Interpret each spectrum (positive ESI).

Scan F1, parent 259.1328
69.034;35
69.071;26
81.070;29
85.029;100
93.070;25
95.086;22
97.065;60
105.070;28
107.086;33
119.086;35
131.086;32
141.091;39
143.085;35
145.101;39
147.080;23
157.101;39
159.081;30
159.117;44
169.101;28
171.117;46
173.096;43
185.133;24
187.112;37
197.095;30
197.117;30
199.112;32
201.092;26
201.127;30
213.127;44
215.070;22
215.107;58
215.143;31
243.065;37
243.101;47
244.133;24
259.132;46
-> Best ion formula, uncertain: C16H19O3+. It comes off at 3.3 min.
Peaks:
- m/z 259.132 precursor
- m/z 215.143 C15H19O+ (loss of CO2)
- m/z 215.107 C14H15O2+ (loss of C2H4O)
- m/z 215.070 C13H11O3+ (loss of C3H8)
- m/z 213.127 C15H17O+ (loss of CH2O2)
- m/z 201.127 C14H17O+ (loss of C2H2O2)
- m/z 201.092 C13H13O2+ (loss of C3H6O)
- m/z 199.112 C14H15O+ (loss of C2H4O2)
- m/z 187.112 C13H15O+ (loss of C3H4O2)
- m/z 185.133 C14H17+ (loss of C2H2O3)
- m/z 173.096 C12H13O+ (loss of C4H6O2)
- m/z 171.117 C13H15+ (loss of C3H4O3)
- m/z 169.101 C13H13+ (loss of C3H6O3)
- m/z 159.081 C11H11O+
- m/z 157.101 C12H13+
- m/z 143.085 C11H11+
- m/z 141.091 C8H13O2+
- m/z 119.086 C9H11+
- m/z 107.086 C8H11+
- m/z 105.070 C8H9+
- m/z 97.065 C6H9O+
- m/z 95.086 C7H11+
- m/z 93.070 C7H9+
- m/z 85.029 C4H5O2+
- m/z 81.070 C6H9+
- m/z 69.071 C5H9+
- m/z 69.034 C4H5O+

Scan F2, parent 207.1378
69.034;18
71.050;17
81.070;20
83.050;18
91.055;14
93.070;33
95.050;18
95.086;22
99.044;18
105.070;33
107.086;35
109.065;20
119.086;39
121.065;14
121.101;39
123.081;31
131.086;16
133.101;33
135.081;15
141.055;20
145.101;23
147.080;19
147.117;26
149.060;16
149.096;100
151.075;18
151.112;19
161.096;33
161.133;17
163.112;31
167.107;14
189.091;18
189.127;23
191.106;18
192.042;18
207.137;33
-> Ion formula C13H19O2+; adduct and structure open. It comes off at 3.2 min.
Peaks:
- m/z 207.137 precursor
- m/z 191.106 C12H15O2+ (loss of CH4)
- m/z 189.127 C13H17O+ (loss of H2O)
- m/z 167.107 C10H15O2+ (loss of C3H4)
- m/z 163.112 C11H15O+ (loss of C2H4O)
- m/z 161.133 C12H17+ (loss of CH2O2)
- m/z 161.096 C11H13O+ (loss of C2H6O)
- m/z 151.112 C10H15O+ (loss of C3H4O)
- m/z 151.075 C9H11O2+ (loss of C4H8)
- m/z 149.060 C9H9O2+ (loss of C4H10)
- m/z 147.117 C11H15+ (loss of C2H4O2)
- m/z 121.065 C8H9O+ (loss of C5H10O)
- m/z 119.086 C9H11+ (loss of C4H8O2)
- m/z 109.065 C7H9O+ (loss of C6H10O)
- m/z 107.086 C8H11+
- m/z 105.070 C8H9+
- m/z 99.044 C5H7O2+
- m/z 95.086 C7H11+
- m/z 95.050 C6H7O+
- m/z 93.070 C7H9+
- m/z 91.055 C7H7+
- m/z 83.050 C5H7O+
- m/z 81.070 C6H9+
- m/z 71.050 C4H7O+
- m/z 69.034 C4H5O+

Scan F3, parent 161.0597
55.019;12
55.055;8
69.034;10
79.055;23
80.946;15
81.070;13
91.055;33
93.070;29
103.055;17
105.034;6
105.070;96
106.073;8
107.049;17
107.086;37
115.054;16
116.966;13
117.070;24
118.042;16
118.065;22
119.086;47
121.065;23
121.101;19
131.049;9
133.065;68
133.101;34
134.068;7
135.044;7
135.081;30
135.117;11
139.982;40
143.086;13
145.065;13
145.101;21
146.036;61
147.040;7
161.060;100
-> Ion formula C10H9O2+; adduct and structure open. It comes off at 3.2 min.
Peaks:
- m/z 161.060 precursor
- m/z 146.036 C9H6O2+•
- m/z 135.044 C8H7O2+ (loss of C2H2)
- m/z 133.065 C9H9O+ (loss of CO)
- m/z 131.049 C9H7O+ (loss of CH2O)
- m/z 118.042 C8H6O+•
- m/z 117.070 C9H9+ (loss of CO2)
- m/z 115.054 C9H7+ (loss of CH2O2)
- m/z 107.049 C7H7O+ (loss of C3H2O)
- m/z 105.070 C8H9+ (loss of C2O2)
- m/z 105.034 C7H5O+ (loss of C3H4O)
- m/z 103.055 C8H7+ (loss of C2H2O2)
- m/z 91.055 C7H7+ (loss of C3H2O2)
- m/z 79.055 C6H7+ (loss of C4H2O2)
- m/z 69.034 C4H5O+ (loss of C6H4O)
- m/z 55.019 C3H3O+
Ranked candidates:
- 8% 2-Methoxycinnamic acid, COc1ccccc1C=CC(=O)O as [M+H-H2O]+
- 3% 6-Methylcoumarin, Cc1ccc2oc(=O)ccc2c1 as [M+H]+
- 89% not listed

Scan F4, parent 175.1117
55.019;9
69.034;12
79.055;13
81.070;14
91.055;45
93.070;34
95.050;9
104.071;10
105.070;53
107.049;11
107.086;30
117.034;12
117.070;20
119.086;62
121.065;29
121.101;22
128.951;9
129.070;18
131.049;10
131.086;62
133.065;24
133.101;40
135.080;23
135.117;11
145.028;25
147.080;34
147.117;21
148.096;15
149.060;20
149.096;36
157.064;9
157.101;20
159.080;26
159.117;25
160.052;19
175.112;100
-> Ion formula C12H15O+; adduct and structure open. It comes off at 3.3 min.
Peaks:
- m/z 175.112 precursor
- m/z 159.080 C11H11O+ (loss of CH4)
- m/z 157.101 C12H13+ (loss of H2O)
- m/z 147.117 C11H15+ (loss of CO)
- m/z 133.065 C9H9O+ (loss of C3H6)
- m/z 131.049 C9H7O+ (loss of C3H8)
- m/z 129.070 C10H9+ (loss of C2H6O)
- m/z 121.065 C8H9O+ (loss of C4H6)
- m/z 119.086 C9H11+ (loss of C3H4O)
- m/z 117.070 C9H9+ (loss of C3H6O)
- m/z 117.034 C8H5O+ (loss of C4H10)
- m/z 107.086 C8H11+ (loss of C4H4O)
- m/z 107.049 C7H7O+ (loss of C5H8)
- m/z 105.070 C8H9+ (loss of C4H6O)
- m/z 95.050 C6H7O+ (loss of C6H8)
- m/z 93.070 C7H9+ (loss of C5H6O)
- m/z 91.055 C7H7+ (loss of C5H8O)
- m/z 81.070 C6H9+ (loss of C6H6O)
- m/z 79.055 C6H7+ (loss of C6H8O)
- m/z 69.034 C4H5O+
- m/z 55.019 C3H3O+

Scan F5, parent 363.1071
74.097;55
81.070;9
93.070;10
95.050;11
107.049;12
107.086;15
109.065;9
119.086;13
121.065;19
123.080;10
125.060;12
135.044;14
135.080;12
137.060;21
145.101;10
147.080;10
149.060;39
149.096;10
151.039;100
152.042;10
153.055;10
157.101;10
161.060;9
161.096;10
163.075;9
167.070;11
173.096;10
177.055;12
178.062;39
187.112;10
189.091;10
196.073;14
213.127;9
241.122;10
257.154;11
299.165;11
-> Likely formula C18H18O8 ([M+H]+, ion C18H19O8+). It comes off at 3.3 min.
Peaks:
- m/z 241.122 C16H17O2+
- m/z 196.073 C10H12O4+•
- m/z 189.091 C12H13O2+
- m/z 187.112 C13H15O+
- m/z 178.062 C10H10O3+•
- m/z 177.055 C10H9O3+
- m/z 173.096 C12H13O+
- m/z 167.070 C9H11O3+
- m/z 163.075 C10H11O2+
- m/z 161.096 C11H13O+
- m/z 161.060 C10H9O2+
- m/z 157.101 C12H13+
- m/z 153.055 C8H9O3+
- m/z 151.039 C8H7O3+
- m/z 149.060 C9H9O2+
- m/z 137.060 C8H9O2+
- m/z 135.044 C8H7O2+
- m/z 125.060 C7H9O2+
- m/z 121.065 C8H9O+
- m/z 119.086 C9H11+
- m/z 109.065 C7H9O+
- m/z 107.086 C8H11+
- m/z 107.049 C7H7O+
- m/z 95.050 C6H7O+
- m/z 93.070 C7H9+
- m/z 81.070 C6H9+
Ranked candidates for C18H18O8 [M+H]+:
- 12% COc1cc(C(=O)C(CO)Oc2ccc(C(=O)O)cc2OC)ccc1O (in silico)
- 4% COc1cc(C(=O)O)ccc1OC(C)Oc1ccc(C(=O)O)cc1OC
- 84% not listed

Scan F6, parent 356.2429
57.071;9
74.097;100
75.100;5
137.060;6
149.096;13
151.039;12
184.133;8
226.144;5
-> Ion formula C19H34NO5+; adduct and structure open. It comes off at 3.2 min.
Peaks:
- m/z 226.144 C12H20NO3+
- m/z 184.133 C10H18NO2+
- m/z 151.039 C8H7O3+
- m/z 137.060 C8H9O2+
- m/z 57.071 C4H9+

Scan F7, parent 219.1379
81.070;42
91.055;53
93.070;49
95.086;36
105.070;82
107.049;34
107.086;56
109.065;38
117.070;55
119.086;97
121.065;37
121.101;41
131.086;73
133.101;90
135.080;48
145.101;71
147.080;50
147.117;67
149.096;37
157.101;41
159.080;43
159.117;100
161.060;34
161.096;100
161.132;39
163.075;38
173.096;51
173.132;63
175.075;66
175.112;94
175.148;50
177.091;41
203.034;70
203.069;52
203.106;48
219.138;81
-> Ion formula C14H19O2+; adduct and structure open. It comes off at 3.3 min.
Peaks:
- m/z 219.138 precursor
- m/z 177.091 C11H13O2+ (loss of C3H6)
- m/z 175.148 C13H19+ (loss of CO2)
- m/z 175.112 C12H15O+ (loss of C2H4O)
- m/z 175.075 C11H11O2+ (loss of C3H8)
- m/z 173.132 C13H17+ (loss of CH2O2)
- m/z 173.096 C12H13O+ (loss of C2H6O)
- m/z 163.075 C10H11O2+ (loss of C4H8)
- m/z 161.132 C12H17+ (loss of C2H2O2)
- m/z 161.096 C11H13O+ (loss of C3H6O)
- m/z 161.060 C10H9O2+ (loss of C4H10)
- m/z 159.080 C11H11O+ (loss of C3H8O)
- m/z 157.101 C12H13+ (loss of C2H6O2)
- m/z 147.117 C11H15+ (loss of C3H4O2)
- m/z 121.065 C8H9O+ (loss of C6H10O)
- m/z 119.086 C9H11+
- m/z 117.070 C9H9+
- m/z 109.065 C7H9O+
- m/z 107.086 C8H11+
- m/z 107.049 C7H7O+
- m/z 105.070 C8H9+
- m/z 95.086 C7H11+
- m/z 93.070 C7H9+
- m/z 91.055 C7H7+
- m/z 81.070 C6H9+

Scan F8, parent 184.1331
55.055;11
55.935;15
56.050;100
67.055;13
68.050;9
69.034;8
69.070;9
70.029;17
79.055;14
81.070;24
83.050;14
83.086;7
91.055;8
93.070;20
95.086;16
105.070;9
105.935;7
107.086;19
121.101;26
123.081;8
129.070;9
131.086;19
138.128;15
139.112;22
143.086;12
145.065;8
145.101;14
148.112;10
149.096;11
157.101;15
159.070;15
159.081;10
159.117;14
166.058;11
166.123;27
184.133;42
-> Ion formula C10H18NO2+; adduct and structure open. It comes off at 3.2 min.
Peaks:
- m/z 184.133 precursor
- m/z 166.123 C10H16NO+ (loss of H2O)
- m/z 148.112 C10H14N+ (loss of 2 H2O)
- m/z 139.112 C9H15O+ (loss of CH3NO)
- m/z 138.128 C9H16N+ (loss of CH2O2)
- m/z 107.086 C8H11+ (loss of C2H7NO2)
- m/z 105.070 C8H9+ (loss of C2H9NO2)
- m/z 95.086 C7H11+ (loss of C3H7NO2)
- m/z 93.070 C7H9+ (loss of C3H9NO2)
- m/z 91.055 C7H7+ (loss of C3H11NO2)
- m/z 83.086 C6H11+
- m/z 83.050 C5H7O+
- m/z 81.070 C6H9+
- m/z 79.055 C6H7+
- m/z 70.029 C3H4NO+
- m/z 69.070 C5H9+
- m/z 69.034 C4H5O+
- m/z 68.050 C4H6N+
- m/z 67.055 C5H7+
- m/z 56.050 C3H6N+
- m/z 55.055 C4H7+

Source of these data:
Source given for the study: environmental samples
MS platform: Q Exactive HF
Preparation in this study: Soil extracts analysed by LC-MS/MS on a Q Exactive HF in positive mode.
Setting: forest
Method: positive mode LC-MS/MS, Q Exactive HF
Material: forest soil
Dataset: Tuebingen Forest Soil Meta-Metabolome
